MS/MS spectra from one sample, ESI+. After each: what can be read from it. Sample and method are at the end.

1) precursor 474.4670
big peaks [> 40 %]:
236.2373 [C16H30N+] 264.2693 [C18H34N+]
mid-size peaks [10–40 %]:
54.9501 157.8127
Annotation?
Ion formula C32H60NO+; adduct and structure open. Confidence 0.95.

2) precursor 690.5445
big peaks [> 40 %]:
184.0735 [C5H15NO4P+]
small peaks [≤ 10 %]:
690.5385 [C38H77NO7P+ (precursor)]
Which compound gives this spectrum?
Level 3: PC O-30:1 | C38H76NO7P | [M+H]+.

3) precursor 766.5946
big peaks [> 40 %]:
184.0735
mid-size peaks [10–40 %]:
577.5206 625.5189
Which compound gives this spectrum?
No confident match or formula.

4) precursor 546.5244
big peaks [> 40 %]:
528.5153 [C36H66NO+] 546.5241 [C36H68NO2+ (precursor)]
mid-size peaks [10–40 %]:
308.2959 [C20H38NO+]
small peaks [≤ 10 %]:
196.0753 217.8034 324.3703 344.0286 367.9835
Annotation?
Ion formula C36H68NO2+; adduct and structure open. Confidence 0.94.

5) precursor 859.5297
big peaks [> 40 %]:
283.0193 [C6H13NaO9P+]
mid-size peaks [10–40 %]:
207.9975 577.5148 [C35H70NaO4+]
small peaks [≤ 10 %]:
304.2301 305.7460 351.6915 739.5655 859.5279 [C43H81NaO13P+ (precursor)]
Best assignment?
[M+Na]+ of PI 34:1, C43H81O13P. Confidence 0.95.

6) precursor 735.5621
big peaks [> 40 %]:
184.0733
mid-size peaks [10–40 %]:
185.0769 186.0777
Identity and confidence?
No confident match or formula.

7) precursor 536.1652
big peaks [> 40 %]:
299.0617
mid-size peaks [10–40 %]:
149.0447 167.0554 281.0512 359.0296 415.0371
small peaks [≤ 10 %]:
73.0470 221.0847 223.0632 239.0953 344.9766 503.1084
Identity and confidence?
No annotation.

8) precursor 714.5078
big peaks [> 40 %]:
573.4875 [C37H65O4+]
mid-size peaks [10–40 %]:
184.0737 [C5H15NO4P+] 285.2432 [C17H33O3+] 313.2756 [C22H35N+•]
small peaks [≤ 10 %]:
77.9955 95.0861 [C7H11+] 107.0859 [C8H11+] 121.1015 [C9H13+] 131.8640 135.1602 152.9792 296.7503
What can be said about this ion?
Ion formula C39H73NO8P+; adduct and structure open. Likely class: Glycerophospholipids. Confidence 1.00.

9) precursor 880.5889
big peaks [> 40 %]:
603.5352 [C39H71O4+]
small peaks [≤ 10 %]:
93.0230 96.1304 129.9397 132.1383 [C7H18NO+] 158.1119 172.0187 331.6779 399.7168
What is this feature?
Lipid: PI 36:2 (C45H83O13P, [M+NH4]+). Only the total of carbons and double bonds is known.

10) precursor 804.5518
big peaks [> 40 %]:
621.4847
mid-size peaks [10–40 %]:
146.9814 [C2H5NaO4P+] 745.4763 [C41H71NaO8P+] 804.5530 [C44H80NNaO8P+ (precursor)]
small peaks [≤ 10 %]:
86.0965 [C5H12N+] 205.9311 761.5101 [C42H75NaO8P+]
What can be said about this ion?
Ion C44H80NNaO8P+, likely [M+Na]+ of C44H80NO8P; structure open. Likely class: Glycerophospholipids. Confidence 0.93.

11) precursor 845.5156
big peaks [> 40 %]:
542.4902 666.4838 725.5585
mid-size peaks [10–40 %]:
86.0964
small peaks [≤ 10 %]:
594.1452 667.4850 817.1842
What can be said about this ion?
Unassigned.

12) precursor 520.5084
big peaks [> 40 %]:
502.4987 [C34H64NO+] 520.5093 [C34H66NO2+ (precursor)]
mid-size peaks [10–40 %]:
264.2687 [C18H34N+] 280.2637 [C18H34NO+]
small peaks [≤ 10 %]:
83.0857 [C6H11+] 121.1013 [C9H13+]
What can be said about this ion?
Ion formula C34H66NO2+; adduct and structure open. Confidence 0.97.

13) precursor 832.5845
big peaks [> 40 %]:
184.0735 [C5H15NO4P+]
What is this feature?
Ion C48H83NO8P+, likely [M+H]+ of C48H82NO8P; structure open. Likely class: Glycerophospholipids. Confidence 1.00.

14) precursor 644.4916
big peaks [> 40 %]:
89.0599 [C4H9O2+] 133.0859 [C6H13O3+] 177.1120 [C8H17O4+]
mid-size peaks [10–40 %]:
115.8896 168.1475 266.1444 307.6919 570.9218 633.9097
What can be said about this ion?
Ion C32H70NO11+, likely [M+NH4]+ of C32H66O11; structure open. Likely class: Organooxygen compounds. Confidence 0.95.
Candidates for C32H66O11 [M+NH4]+, with the chance of each: CCCCCCCCCCCCOCCOCCOCCOCCOCCOCCOCCOCCOCCOCCO, p=51% | CCCCCCCCCCCCC(O)COCCOCCOCCOCCOCCOCCOCCOCCOCCO, p=3% | something else, p=46%

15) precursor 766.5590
big peaks [> 40 %]:
184.0734 [C5H15NO4P+] 577.5193 [C37H69O4+]
small peaks [≤ 10 %]:
625.5196
What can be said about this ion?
Ion formula C40H81NO10P+; adduct and structure open. Likely class: Glycerophospholipids. Confidence 0.94.

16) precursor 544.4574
big peaks [> 40 %]:
355.2843 [C21H39O4+] 383.3152 [C23H43O4+]
mid-size peaks [10–40 %]:
127.1118 [C8H15O+] 155.1432 [C10H19O+]
small peaks [≤ 10 %]:
57.0701 67.0544
Identity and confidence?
Ion C31H62NO6+, likely [M+NH4]+ of C31H58O6; structure open. Likely class: Glycerolipids. Confidence 0.99.

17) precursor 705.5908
big peaks [> 40 %]:
184.0733 [C5H15NO4P+]
Which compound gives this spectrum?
Ion formula C39H82N2O6P+; adduct and structure open. Likely class: Sphingolipids. Confidence 0.97.

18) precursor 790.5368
big peaks [> 40 %]:
649.5195 [C43H69O4+]
mid-size peaks [10–40 %]:
184.0734 [C5H15NO4P+] 605.5414
small peaks [≤ 10 %]:
67.0545 [C5H7+] 69.0701 79.0544 81.0699 [C6H9+] 91.0545 [C7H7+] 93.0701 [C7H9+] 95.0856 [C7H11+] 97.1014 109.1012 117.0702 121.1012 131.0858 135.1168 [C10H15+] 265.2522 [C18H33O+] 339.2894 [C21H39O3+] 650.5201 732.5565
Annotation?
Ion formula C45H77NO8P+; adduct and structure open. Likely class: Glycerophospholipids. Confidence 1.00.

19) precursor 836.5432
big peaks [> 40 %]:
651.5359 [C43H71O4+]
mid-size peaks [10–40 %]:
184.0736
small peaks [≤ 10 %]:
81.0697 85.1011 91.0544 95.0855 [C7H11+] 131.0855 755.6402
Which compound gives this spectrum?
Lipid: PS 40:6 (C46H78NO10P, [M+H]+). Sum composition; the individual chains are not resolved.

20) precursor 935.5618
big peaks [> 40 %]:
283.0194 [C6H13NaO9P+]
mid-size peaks [10–40 %]:
653.5508 675.5302
small peaks [≤ 10 %]:
69.9922 74.9288 922.9884
Annotation?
[M+Na]+ of PI 40:5, C49H85O13P. Confidence 0.96.

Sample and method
Species: Homo sapiens
Instrument: Thermo Q Exactive Orbitrap
This injection: strain: LNCaP AI; extract: butanol-methanol (1:1); material: LNCaP AI cells; method: positive polarity, reversed-phase C18; chromatography: Reversed phase; Acquity CSH C18 (100 x 2.1mm, 1.7um)
Title: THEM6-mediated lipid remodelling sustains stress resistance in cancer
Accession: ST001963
